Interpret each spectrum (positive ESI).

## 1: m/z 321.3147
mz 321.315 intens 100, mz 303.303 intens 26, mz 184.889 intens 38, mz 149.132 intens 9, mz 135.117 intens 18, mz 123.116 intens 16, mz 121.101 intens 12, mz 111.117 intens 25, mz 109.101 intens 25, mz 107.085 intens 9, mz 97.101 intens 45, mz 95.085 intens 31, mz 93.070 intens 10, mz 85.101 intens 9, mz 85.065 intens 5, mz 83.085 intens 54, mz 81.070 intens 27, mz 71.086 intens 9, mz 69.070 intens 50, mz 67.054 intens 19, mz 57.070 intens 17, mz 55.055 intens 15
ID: Ion formula C22H41O+; adduct and structure open. Class: Fatty Acyls. It comes off at 9.1 min.
Peak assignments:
  55.055 C4H7+
  57.070 C4H9+
  67.054 C5H7+
  69.070 C5H9+
  71.086 C5H11+
  81.070 C6H9+
  83.085 C6H11+
  85.065 C5H9O+
  85.101 C6H13+
  93.070 C7H9+
  95.085 C7H11+
  97.101 C7H13+
  107.085 C8H11+
  109.101 C8H13+
  111.117 C8H15+
  121.101 C9H13+
  123.116 C9H15+ (C13H26O lost)
  135.117 C10H15+ (C12H26O lost)
  149.132 C11H17+ (C11H24O lost)
  303.303 C22H39+ (H2O lost)
  321.315 precursor

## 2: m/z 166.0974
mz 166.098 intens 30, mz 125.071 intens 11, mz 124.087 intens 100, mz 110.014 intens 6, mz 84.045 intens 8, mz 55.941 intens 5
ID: Likely formula C8H11N3O ([M+H]+, ion C8H12N3O+). It comes off at 9.4 min.
Peak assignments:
  84.045 C4H6NO+ (C4H6N2 lost)
  124.087 C6H10N3+ (C2H2O lost)
  125.071 C6H9N2O+ (C2H3N lost)
  166.098 precursor
Possible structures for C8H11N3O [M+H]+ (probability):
  0.06 CC(=O)Nc1ccc(C)c(N)n1 (in silico)
  0.03 CC(=O)Nc1nc(N)ccc1C (in silico)
  0.03 CC(=O)Nc1cc(C)cc(N)n1 (in silico)
  0.88 something else

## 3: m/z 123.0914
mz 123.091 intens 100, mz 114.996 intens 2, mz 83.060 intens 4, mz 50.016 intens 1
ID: Likely formula C7H10N2 ([M+H]+, ion C7H11N2+). It comes off at 11.7 min.
Peak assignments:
  50.016 C4H2+•
  83.060 C4H7N2+ (C3H4 lost)
  123.091 precursor
Possible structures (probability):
  0.08 1-methyl-3-prop-2-enylimidazol-1-ium, C=CCn1cc[n+](C)c1 as [M]+
  0.04 2-methyl-1-prop-2-enylimidazole, C=CCn1ccnc1C as [M+H]+
  0.88 something else

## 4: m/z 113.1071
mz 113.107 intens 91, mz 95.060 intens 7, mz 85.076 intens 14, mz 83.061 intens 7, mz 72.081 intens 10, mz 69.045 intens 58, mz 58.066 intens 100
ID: Likely formula C6H12N2 ([M+H]+, ion C6H13N2+). It comes off at 11.7 min.
Peak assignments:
  58.066 C3H8N+ (C3H5N lost)
  69.045 C3H5N2+ (C3H8 lost)
  72.081 C4H10N+ (C2H3N lost)
  83.061 C4H7N2+ (C2H6 lost)
  85.076 C4H9N2+ (C2H4 lost)
  113.107 precursor
Possible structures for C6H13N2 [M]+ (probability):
  0.15 cyanomethyl-ethyl-dimethylazanium, CC[N+](C)(C)CC#N
  0.85 something else

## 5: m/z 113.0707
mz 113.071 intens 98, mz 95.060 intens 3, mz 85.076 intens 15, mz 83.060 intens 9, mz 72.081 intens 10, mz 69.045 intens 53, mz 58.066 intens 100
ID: Ion formula C5H9N2O+; adduct and structure open. It comes off at 11.8 min.
Peak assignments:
  58.066 C3H8N+ (C2HNO lost)
  69.045 C3H5N2+ (C2H4O lost)
  83.060 C4H7N2+ (CH2O lost)
  85.076 C4H9N2+ (CO lost)
  113.071 precursor

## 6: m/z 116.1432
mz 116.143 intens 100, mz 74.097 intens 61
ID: Likely formula C7H17N ([M+H]+, ion C7H18N+). It comes off at 11.8 min.
Peak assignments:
  74.097 C4H12N+ (C3H6 lost)
  116.143 precursor

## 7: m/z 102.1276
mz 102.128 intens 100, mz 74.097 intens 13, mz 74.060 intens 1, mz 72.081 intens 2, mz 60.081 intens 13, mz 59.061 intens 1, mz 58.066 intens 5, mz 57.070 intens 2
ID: Ion formula C6H16N+; adduct and structure open. It comes off at 11.8 min.
Peak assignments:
  57.070 C4H9+ (C2H7N lost)
  58.066 C3H8N+ (C3H8 lost)
  60.081 C3H10N+ (C3H6 lost)
  72.081 C4H10N+ (C2H6 lost)
  74.097 C4H12N+ (C2H4 lost)
  102.128 precursor

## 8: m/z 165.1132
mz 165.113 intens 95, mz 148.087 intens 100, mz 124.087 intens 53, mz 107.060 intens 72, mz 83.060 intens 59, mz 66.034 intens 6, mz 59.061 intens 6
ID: Ion formula C8H13N4+; adduct and structure open. It comes off at 11.8 min.
Peak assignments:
  59.061 C2H7N2+ (C6H6N2 lost)
  66.034 C4H4N+ (C4H9N3 lost)
  83.060 C4H7N2+ (C4H6N2 lost)
  107.060 C6H7N2+ (C2H6N2 lost)
  124.087 C6H10N3+ (C2H3N lost)
  148.087 C8H10N3+ (NH3 lost)
  165.113 precursor

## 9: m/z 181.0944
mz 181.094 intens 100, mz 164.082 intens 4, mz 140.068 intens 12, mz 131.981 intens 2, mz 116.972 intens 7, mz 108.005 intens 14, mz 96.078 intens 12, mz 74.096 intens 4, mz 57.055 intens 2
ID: Likely formula C7H14N2O2 ([M+Na]+, ion C7H14N2NaO2+). It comes off at 11.8 min.
Peak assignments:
  74.096 C4H12N+ (C3H2NNaO2 lost)
  96.078 C4H11NNa+ (C3H3NO2 lost)
  108.005 C3H3NNaO2+ (C4H11N lost)
  140.068 C5H11NNaO2+ (C2H3N lost)
  181.094 precursor
Possible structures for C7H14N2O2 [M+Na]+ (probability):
  0.14 N-(diethylcarbamoyl)acetamide, CCN(CC)C(=O)NC(C)=O
  0.86 something else

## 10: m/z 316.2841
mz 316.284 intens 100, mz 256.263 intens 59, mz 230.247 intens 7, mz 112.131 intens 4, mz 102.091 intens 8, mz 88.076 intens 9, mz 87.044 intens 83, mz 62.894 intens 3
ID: Likely formula C18H37NO3 ([M+H]+, ion C18H38NO3+). It comes off at 11.9 min.
Peak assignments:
  87.044 C4H7O2+
  88.076 C4H10NO+
  102.091 C5H12NO+
  230.247 C14H32NO+ (C4H6O2 lost)
  256.263 C16H34NO+ (C2H4O2 lost)
  316.284 precursor
Possible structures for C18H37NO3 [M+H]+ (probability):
  0.57 2-[dodecyl(2-hydroxyethyl)amino]ethyl acetate, CCCCCCCCCCCCN(CCO)CCOC(C)=O
  0.43 something else

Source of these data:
Source given for the study: environmental samples
Acquired on: Q Exactive
Method: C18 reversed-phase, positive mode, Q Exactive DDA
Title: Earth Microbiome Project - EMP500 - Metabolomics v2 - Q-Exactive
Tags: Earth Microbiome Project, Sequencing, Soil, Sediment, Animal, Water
